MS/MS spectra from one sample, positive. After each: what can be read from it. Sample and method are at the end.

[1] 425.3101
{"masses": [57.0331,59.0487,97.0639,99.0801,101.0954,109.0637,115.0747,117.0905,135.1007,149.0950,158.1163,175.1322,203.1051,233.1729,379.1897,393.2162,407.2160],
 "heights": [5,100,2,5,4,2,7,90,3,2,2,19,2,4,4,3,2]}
[M+H]+ of C21H44O8. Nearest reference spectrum PPG (7), C(C)(O)COC(C)COC(C)COC(C)COC(C)COC(C)COC(C)CO; the fit is partial, so an isomer is as likely. Class: Organooxygen compounds. Elutes at 389 s.
Fragment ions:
  233.1729 C12H25O4+
  175.1322 C9H19O3+
  117.0905 C6H13O2+
  115.0747 C6H11O2+
  99.0801 C6H11O+
  59.0487 C3H7O+
  57.0331 C3H5O+

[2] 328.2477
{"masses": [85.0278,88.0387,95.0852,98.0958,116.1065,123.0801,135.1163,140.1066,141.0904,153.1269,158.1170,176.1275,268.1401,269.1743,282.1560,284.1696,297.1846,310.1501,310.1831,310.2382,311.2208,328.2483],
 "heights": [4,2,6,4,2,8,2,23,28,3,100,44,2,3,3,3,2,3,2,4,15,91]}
Level 3: C18H33NO4 | [M+H]+ | CC(C)CC1NC(=O)CCCCCCCC(C)OC(=O)CC1O or isomer. Elutes at 403 s.
Fragment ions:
  328.2483 C18H34NO4+ (precursor)
  176.1275 C8H18NO3+
  158.1170 C8H16NO2+
  140.1066 C8H14NO+
  135.1163 C10H15+
  123.0801 C8H11O+
  116.1065 C6H14NO+

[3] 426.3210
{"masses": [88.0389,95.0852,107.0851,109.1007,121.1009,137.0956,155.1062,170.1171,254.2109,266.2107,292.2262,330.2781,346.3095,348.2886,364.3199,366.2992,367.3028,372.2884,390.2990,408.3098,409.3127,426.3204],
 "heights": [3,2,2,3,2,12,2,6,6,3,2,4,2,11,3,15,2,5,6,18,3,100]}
C24H44NO5+; most likely C24H43NO5 as [M+H]+. No structure assigned. Elutes at 404 s.
Fragment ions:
  426.3204 C24H44NO5+ (precursor)
  408.3098 C24H42NO4+ (H2O lost)
  390.2990 C24H40NO3+ (2 H2O lost)
  372.2884 C24H38NO2+ (3 H2O lost)
  366.2992 C22H40NO3+ (C2H4O2 lost)
  364.3199 C23H42NO2+ (CH2O3 lost)
  348.2886 C22H38NO2+ (C2H6O3 lost)
  346.3095 C23H40NO+ (CH4O4 lost)
  330.2781 C22H36NO+ (C2H8O4 lost)
  292.2262 C18H30NO2+
  266.2107 C16H28NO2+
  254.2109 C15H28NO2+
  170.1171 C9H16NO2+
  155.1062 C9H15O2+
  137.0956 C9H13O+
  121.1009 C9H13+
  109.1007 C8H13+
  107.0851 C8H11+
  95.0852 C7H11+
  88.0389 C3H6NO2+

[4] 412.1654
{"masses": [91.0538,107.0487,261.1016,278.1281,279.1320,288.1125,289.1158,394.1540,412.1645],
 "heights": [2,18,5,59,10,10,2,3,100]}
C25H21N3O3, seen as [M+H]+. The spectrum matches Coelenteramide, c1cc(CC(=O)Nc2ncc(-c3ccc(O)cc3)nc2Cc2ccccc2)ccc1O (MSI level 2). (Benzenoids / Benzene and substituted derivatives). Elutes at 411 s.
Fragment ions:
  412.1645 C25H22N3O3+ (precursor)
  394.1540 C25H20N3O2+ (H2O lost)
  288.1125 C18H14N3O+
  278.1281 C17H16N3O+ (*Nc1ncc(-c2ccc(O)cc2)nc1Cc1ccccc1)
  261.1016 C17H13N2O+ (*c1ncc(-c2ccc(O)cc2)nc1Cc1ccccc1)
  107.0487 C7H7O+ hydroxybenzyl
  91.0538 C7H7+ benzyl/tropylium

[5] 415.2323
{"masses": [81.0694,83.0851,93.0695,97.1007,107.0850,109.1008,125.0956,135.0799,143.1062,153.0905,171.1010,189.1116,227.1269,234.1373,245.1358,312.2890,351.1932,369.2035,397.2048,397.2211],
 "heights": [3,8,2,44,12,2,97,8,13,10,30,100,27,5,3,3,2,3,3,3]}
The ion is C21H35O8+. Elutes at 417 s.
Fragment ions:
  227.1269 C12H19O4+
  189.1116 C9H17O4+
  171.1010 C9H15O3+
  153.0905 C9H13O2+
  143.1062 C8H15O2+
  135.0799 C9H11O+
  125.0956 C8H13O+
  107.0850 C8H11+
  97.1007 C7H13+
  83.0851 C6H11+

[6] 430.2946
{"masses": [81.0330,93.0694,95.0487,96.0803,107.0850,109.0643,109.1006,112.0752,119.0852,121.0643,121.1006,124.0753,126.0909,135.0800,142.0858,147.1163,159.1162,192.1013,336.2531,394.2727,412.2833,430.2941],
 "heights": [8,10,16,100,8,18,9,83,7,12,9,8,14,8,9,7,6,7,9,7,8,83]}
The ion is C26H40NO4+. Elutes at 418 s.
Fragment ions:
  430.2941 C26H40NO4+ (precursor)
  412.2833 C26H38NO3+ (H2O lost)
  394.2727 C26H36NO2+ (2 H2O lost)
  336.2531 C20H34NO3+ (C6H6O lost)
  192.1013 C11H14NO2+
  159.1162 C12H15+
  147.1163 C11H15+
  142.0858 C7H12NO2+
  135.0800 C9H11O+
  126.0909 C7H12NO+
  124.0753 C7H10NO+
  121.1006 C9H13+
  121.0643 C8H9O+
  119.0852 C9H11+
  112.0752 C6H10NO+
  109.1006 C8H13+
  109.0643 C7H9O+
  107.0850 C8H11+
  96.0803 C6H10N+
  95.0487 C6H7O+
  93.0694 C7H9+
  81.0330 C5H5O+

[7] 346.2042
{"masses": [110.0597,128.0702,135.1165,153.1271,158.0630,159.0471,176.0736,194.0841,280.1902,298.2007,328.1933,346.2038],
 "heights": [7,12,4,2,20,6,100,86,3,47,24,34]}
Best ion formula, uncertain: C17H32NO4S+. Elutes at 429 s.
Fragment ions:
  346.2038 C17H32NO4S+ (precursor)
  328.1933 C17H30NO3S+ (H2O lost)
  298.2007 C16H28NO4+ (CH4S lost)
  194.0841 C7H16NO3S+
  176.0736 C7H14NO2S+
  159.0471 C7H11O2S+
  158.0630 C7H12NOS+
  135.1165 C10H15+
  128.0702 C6H10NO2+
  110.0597 C6H8NO+

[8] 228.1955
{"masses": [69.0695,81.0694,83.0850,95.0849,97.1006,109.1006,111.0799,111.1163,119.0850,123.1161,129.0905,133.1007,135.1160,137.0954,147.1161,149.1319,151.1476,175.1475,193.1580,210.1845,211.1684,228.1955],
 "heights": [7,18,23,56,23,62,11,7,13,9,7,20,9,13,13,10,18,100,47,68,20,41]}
The ion is C13H26NO2+. Likely class: Fatty Acyls. Elutes at 432 s.
Fragment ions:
  228.1955 C13H26NO2+ (precursor)
  211.1684 C13H23O2+ (NH3 lost)
  210.1845 C13H24NO+ (H2O lost)
  193.1580 C13H21O+ (H2O + NH3 lost)
  175.1475 C13H19+ (2 H2O + NH3 lost)
  151.1476 C11H19+ (C2H7NO2 lost)
  149.1319 C11H17+ (C2H9NO2 lost)
  147.1161 C11H15+ (C2H11NO2 lost)
  135.1160 C10H15+ (C3H11NO2 lost)
  133.1007 C10H13+ (C3H13NO2 lost)
  129.0905 C7H13O2+ (C6H13N lost)
  123.1161 C9H15+
  119.0850 C9H11+
  111.1163 C8H15+
  111.0799 C7H11O+
  109.1006 C8H13+
  97.1006 C7H13+
  95.0849 C7H11+
  83.0850 C6H11+
  81.0694 C6H9+
  69.0695 C5H9+

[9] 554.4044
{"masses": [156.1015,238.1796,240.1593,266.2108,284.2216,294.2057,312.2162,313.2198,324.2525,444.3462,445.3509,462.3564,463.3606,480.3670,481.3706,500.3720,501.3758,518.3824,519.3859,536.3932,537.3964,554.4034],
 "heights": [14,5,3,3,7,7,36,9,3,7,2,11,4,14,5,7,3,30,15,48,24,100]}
C31H56NO7+; most likely C31H55NO7 as [M+H]+. No structure assigned. Elutes at 433 s.
Fragment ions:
  554.4034 C31H56NO7+ (precursor)
  536.3932 C31H54NO6+ (H2O lost)
  518.3824 C31H52NO5+ (2 H2O lost)
  500.3720 C31H50NO4+ (3 H2O lost)
  480.3670 C28H50NO5+ (C3H6O2 lost)
  462.3564 C28H48NO4+ (C3H8O3 lost)
  444.3462 C28H46NO3+
  324.2525 C19H34NO3+
  312.2162 C17H30NO4+
  294.2057 C17H28NO3+
  284.2216 C16H30NO3+
  266.2108 C16H28NO2+
  240.1593 C13H22NO3+
  238.1796 C14H24NO2+
  156.1015 C8H14NO2+

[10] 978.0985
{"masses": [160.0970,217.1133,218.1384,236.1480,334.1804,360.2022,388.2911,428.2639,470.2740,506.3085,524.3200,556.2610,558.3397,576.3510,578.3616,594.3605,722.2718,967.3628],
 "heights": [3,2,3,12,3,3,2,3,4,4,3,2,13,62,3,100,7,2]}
No annotation. Elutes at 454 s.

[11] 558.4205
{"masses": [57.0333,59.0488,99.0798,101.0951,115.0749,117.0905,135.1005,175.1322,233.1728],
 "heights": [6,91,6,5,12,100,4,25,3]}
[M+NH4]+ of C27H56O10: PPG (9), CC(O)COC(C)COC(C)COC(C)COC(C)COC(C)COC(C)COC(C)COC(C)CO. Likely class: Organooxygen compounds. Elutes at 468 s.
Fragment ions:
  175.1322 C9H19O3+
  117.0905 C6H13O2+
  115.0749 C6H11O2+
  101.0951 C6H13O+
  99.0798 C6H11O+
  59.0488 C3H7O+
  57.0333 C3H5O+
Candidates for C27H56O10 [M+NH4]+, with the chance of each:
  PPG (9), CC(O)COC(C)COC(C)COC(C)COC(C)COC(C)COC(C)COC(C)COC(C)CO, p=0.95
  something else, p=0.05

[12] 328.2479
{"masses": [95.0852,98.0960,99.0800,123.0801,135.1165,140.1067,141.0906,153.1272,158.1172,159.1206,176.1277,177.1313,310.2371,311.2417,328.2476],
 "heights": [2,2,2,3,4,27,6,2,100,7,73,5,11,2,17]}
Level 2: C18H33NO4 | [M+H]+ | C1(=O)CCCCCCCC(C)OC(=O)CC(O)C(CC(C)C)N1. Elutes at 471 s.
Fragment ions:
  328.2476 C18H34NO4+ (precursor)
  310.2371 C18H32NO3+ (H2O lost)
  176.1277 C8H18NO3+
  158.1172 C8H16NO2+
  140.1067 C8H14NO+
  135.1165 C10H15+
  123.0801 C8H11O+

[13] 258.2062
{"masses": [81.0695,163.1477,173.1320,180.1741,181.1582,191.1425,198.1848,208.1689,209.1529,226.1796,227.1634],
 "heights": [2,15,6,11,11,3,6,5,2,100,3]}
C14H28NO3+; most likely C14H27NO3 as [M+H]+. No structure assigned. Likely class: Fatty Acyls. Elutes at 478 s.
Fragment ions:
  226.1796 C13H24NO2+ (CH4O lost)
  208.1689 C13H22NO+ (CH6O2 lost)
  198.1848 C12H24NO+ (C2H4O2 lost)
  181.1582 C12H21O+ (C2H7NO2 lost)
  180.1741 C12H22N+ (C2H6O3 lost)
  173.1320 C13H17+ (CH11NO3 lost)
  163.1477 C12H19+ (C2H9NO3 lost)
Candidates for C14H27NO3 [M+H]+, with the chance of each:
  COC(=O)CCCCCCCCCCCC(N)=O (in silico), p=0.09
  14-amino-14-oxotetradecanoic acid, NC(=O)CCCCCCCCCCCCC(=O)O (in silico), p=0.03
  something else, p=0.88

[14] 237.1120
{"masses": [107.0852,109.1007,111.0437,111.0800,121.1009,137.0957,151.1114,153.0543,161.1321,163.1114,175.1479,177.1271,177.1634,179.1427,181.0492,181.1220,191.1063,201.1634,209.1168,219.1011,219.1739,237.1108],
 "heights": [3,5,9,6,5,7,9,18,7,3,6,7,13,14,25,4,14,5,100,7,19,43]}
The ion is C13H17O4+. Elutes at 485 s.
Fragment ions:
  237.1108 C13H17O4+ (precursor)
  219.1011 C13H15O3+ (H2O lost)
  209.1168 C12H17O3+ (CO lost)
  191.1063 C12H15O2+ (CH2O2 lost)
  181.1220 C11H17O2+ (C2O2 lost)
  181.0492 C9H9O4+ (C4H8 lost)
  153.0543 C8H9O3+ (C5H8O lost)
  151.1114 C10H15O+ (C3H2O3 lost)
  137.0957 C9H13O+
  121.1009 C9H13+
  111.0800 C7H11O+
  111.0437 C6H7O2+
  109.1007 C8H13+

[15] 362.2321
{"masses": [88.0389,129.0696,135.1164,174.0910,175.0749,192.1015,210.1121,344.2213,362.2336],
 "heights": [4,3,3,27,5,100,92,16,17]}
C21H32NO4+; most likely C21H31NO4 as [M+H]+. No structure assigned. Elutes at 488 s.
Fragment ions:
  362.2336 C21H32NO4+ (precursor)
  344.2213 C21H30NO3+ (H2O lost)
  210.1121 C11H16NO3+
  192.1015 C11H14NO2+
  175.0749 C11H11O2+
  174.0910 C11H12NO+

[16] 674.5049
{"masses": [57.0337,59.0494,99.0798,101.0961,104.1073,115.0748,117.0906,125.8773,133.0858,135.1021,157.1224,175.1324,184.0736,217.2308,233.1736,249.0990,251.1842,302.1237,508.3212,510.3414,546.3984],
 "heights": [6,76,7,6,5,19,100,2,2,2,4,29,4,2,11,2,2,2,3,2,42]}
[M+NH4]+ of C33H68O12: PPG (11), CC(O)COC(C)COC(C)COC(C)COC(C)COC(C)COC(C)COC(C)COC(C)COC(C)COC(C)CO. Likely class: Organooxygen compounds. Elutes at 526 s.
Fragment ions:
  233.1736 C12H25O4+
  175.1324 C9H19O3+
  117.0906 C6H13O2+
  115.0748 C6H11O2+
  101.0961 C6H13O+
  99.0798 C6H11O+
  59.0494 C3H7O+
  57.0337 C3H5O+
Candidates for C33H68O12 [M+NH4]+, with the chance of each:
  PPG (11), CC(O)COC(C)COC(C)COC(C)COC(C)COC(C)COC(C)COC(C)COC(C)COC(C)COC(C)CO, p=0.90
  something else, p=0.10

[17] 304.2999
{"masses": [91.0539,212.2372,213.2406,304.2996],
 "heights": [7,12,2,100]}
[M]+ of C21H38N: Benzododecinium, CCCCCCCCCCCC[N+](C)(C)Cc1ccccc1, or an isomer much like it. Likely class: Benzene and substituted derivatives. Elutes at 527 s.
Fragment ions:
  304.2996 C21H38N+ (precursor)
  212.2372 C14H30N+ (C7H8 lost)
  91.0539 C7H7+
Candidates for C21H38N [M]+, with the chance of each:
  Benzododecinium, CCCCCCCCCCCC[N+](C)(C)Cc1ccccc1, p=0.96
  something else, p=0.04

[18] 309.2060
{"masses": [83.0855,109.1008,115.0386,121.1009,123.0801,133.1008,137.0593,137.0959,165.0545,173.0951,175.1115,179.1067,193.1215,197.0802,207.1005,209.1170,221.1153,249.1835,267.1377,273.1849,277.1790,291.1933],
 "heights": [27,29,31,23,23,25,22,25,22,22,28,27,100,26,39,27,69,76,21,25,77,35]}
The ion is C18H29O4+. Elutes at 528 s.
Fragment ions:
  277.1790 C17H25O3+ (CH4O lost)
  249.1835 C16H25O2+ (C2H4O2 lost)
  209.1170 C12H17O3+
  207.1005 C12H15O3+
  197.0802 C10H13O4+
  193.1215 C12H17O2+
  179.1067 C11H15O2+
  175.1115 C12H15O+
  165.0545 C9H9O3+
  137.0959 C9H13O+
  137.0593 C8H9O2+
  133.1008 C10H13+
  123.0801 C8H11O+
  121.1009 C9H13+
  115.0386 C5H7O3+
  109.1008 C8H13+
  83.0855 C6H11+

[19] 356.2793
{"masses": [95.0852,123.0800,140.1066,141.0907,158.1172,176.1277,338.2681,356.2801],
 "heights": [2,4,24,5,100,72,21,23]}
Level 3: related to the [M+H]+ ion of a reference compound, CC(C)CC1NC(=O)CCCCCCCC(C)OC(=O)CC1O, with +C2H4 (+28.0313 Da). That gives C20H37NO4 ([M+H]+). Treat the relationship as a lead only. Elutes at 536 s.
Fragment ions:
  356.2801 C20H38NO4+ (precursor)
  338.2681 C20H36NO3+ (H2O lost)
  176.1277 C8H18NO3+
  158.1172 C8H16NO2+
  140.1066 C8H14NO+
  123.0800 C8H11O+

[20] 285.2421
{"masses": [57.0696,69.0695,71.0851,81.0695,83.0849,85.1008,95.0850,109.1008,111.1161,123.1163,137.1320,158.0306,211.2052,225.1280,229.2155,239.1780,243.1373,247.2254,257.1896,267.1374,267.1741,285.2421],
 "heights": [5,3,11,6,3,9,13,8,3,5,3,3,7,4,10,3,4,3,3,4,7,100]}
The ion is C17H33O3+. Elutes at 540 s.
Fragment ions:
  285.2421 C17H33O3+ (precursor)
  247.2254 C14H31O3+ (C3H2 lost)
  229.2155 C14H29O2+ (C3H4O lost)
  211.2052 C14H27O+ (C3H6O2 lost)
  137.1320 C10H17+
  123.1163 C9H15+
  111.1161 C8H15+
  109.1008 C8H13+
  95.0850 C7H11+
  85.1008 C6H13+
  83.0849 C6H11+
  81.0695 C6H9+
  71.0851 C5H11+
  69.0695 C5H9+
  57.0696 C4H9+

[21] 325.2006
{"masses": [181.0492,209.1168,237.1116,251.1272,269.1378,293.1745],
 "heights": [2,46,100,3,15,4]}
C18H29O5+; most likely C18H28O5 as [M+H]+. No structure assigned. Elutes at 546 s.
Fragment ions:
  269.1378 C14H21O5+ (C4H8 lost)
  237.1116 C13H17O4+ (C5H12O lost)
  209.1168 C12H17O3+

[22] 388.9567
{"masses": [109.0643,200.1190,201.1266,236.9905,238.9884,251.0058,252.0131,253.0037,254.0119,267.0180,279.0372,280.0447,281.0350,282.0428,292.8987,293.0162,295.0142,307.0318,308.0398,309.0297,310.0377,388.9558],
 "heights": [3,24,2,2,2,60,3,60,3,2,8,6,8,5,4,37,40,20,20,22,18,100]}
Unassigned. Elutes at 552 s.

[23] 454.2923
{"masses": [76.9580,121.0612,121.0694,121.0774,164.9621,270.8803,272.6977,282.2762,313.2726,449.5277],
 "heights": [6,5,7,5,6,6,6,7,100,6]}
Lipid: LPE 16:0 (C21H44NO7P, [M+H]+). Elutes at 555 s.
Fragment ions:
  313.2726 C19H37O3+

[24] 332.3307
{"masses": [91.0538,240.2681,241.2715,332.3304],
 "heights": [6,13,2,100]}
[M]+ of C23H42N: Benzyl-dimethyl-tetradecylammonium, CCCCCCCCCCCCCC[N+](C)(C)Cc1ccccc1, or an isomer much like it. Likely class: Benzene and substituted derivatives. Elutes at 556 s.
Fragment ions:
  332.3304 C23H42N+ (precursor)
  240.2681 C16H34N+ (C7H8 lost)
  91.0538 C7H7+
Candidates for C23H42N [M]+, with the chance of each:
  Benzyl-dimethyl-tetradecylammonium, CCCCCCCCCCCCCC[N+](C)(C)Cc1ccccc1, p=0.97
  something else, p=0.03

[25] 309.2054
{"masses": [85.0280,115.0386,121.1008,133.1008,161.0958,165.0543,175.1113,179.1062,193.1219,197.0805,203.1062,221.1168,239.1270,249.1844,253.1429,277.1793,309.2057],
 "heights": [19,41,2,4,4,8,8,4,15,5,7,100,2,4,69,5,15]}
C18H29O4+; most likely C18H28O4 as [M+H]+. No structure assigned. Elutes at 561 s.
Fragment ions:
  309.2057 C18H29O4+ (precursor)
  277.1793 C17H25O3+ (CH4O lost)
  253.1429 C14H21O4+ (C4H8 lost)
  249.1844 C16H25O2+ (C2H4O2 lost)
  221.1168 C13H17O3+ (C5H12O lost)
  197.0805 C10H13O4+
  193.1219 C12H17O2+
  179.1062 C11H15O2+
  175.1113 C12H15O+
  165.0543 C9H9O3+
  115.0386 C5H7O3+
  85.0280 C4H5O2+

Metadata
Source given for the study: environmental samples
Instrument: LTQ Orbitrap Elite
Extract: PPL solid-phase extraction
Latitude and longitude as deposited: 32.87 N, 117.26 W
Setting: pier ocean water
Method: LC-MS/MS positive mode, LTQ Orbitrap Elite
Material: seawater or river water
Dataset: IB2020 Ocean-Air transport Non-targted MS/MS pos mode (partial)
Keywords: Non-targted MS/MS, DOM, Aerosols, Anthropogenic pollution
